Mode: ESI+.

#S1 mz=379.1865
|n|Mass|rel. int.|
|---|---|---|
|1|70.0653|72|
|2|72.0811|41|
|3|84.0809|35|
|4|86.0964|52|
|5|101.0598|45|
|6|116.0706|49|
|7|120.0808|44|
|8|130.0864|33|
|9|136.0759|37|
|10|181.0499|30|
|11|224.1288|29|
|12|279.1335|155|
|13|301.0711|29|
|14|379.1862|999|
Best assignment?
Likely formula C19H26N2O6 ([M+H]+, ion C19H27N2O6+). RT 2.3 min.
Ranked candidates for C19H26N2O6 [M+H]+: CC(C)(C)OC(=O)NC(Cc1ccc(O)cc1)C(=O)N1CCCC1C(=O)O, p=38% | CC(C)(C)OC(=O)NC(Cc1ccccc1)C(=O)N1CC(O)CC1C(=O)O, p=4% | something else, p=58%
Fragment ions: 379.1862: precursor | 279.1335: C14H19N2O4+ | 224.1288: C12H18NO3+ | 181.0499: C9H9O4+ | 136.0759: C8H10NO+ | 130.0864: C6H12NO2+ | 120.0808: C8H10N+ | 116.0706: C5H10NO2+ | 101.0598: C5H9O2+ | 86.0964: C5H12N+ | 84.0809: C5H10N+ | 72.0811: C4H10N+ | 70.0653: C4H8N+

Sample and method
Organism: Homo sapiens
Acquired on: Q Exactive
Method: positive mode, Q Exactive
Clinical group: schizophrenia
Material: stool
Dataset: Schizophrenia and aging study
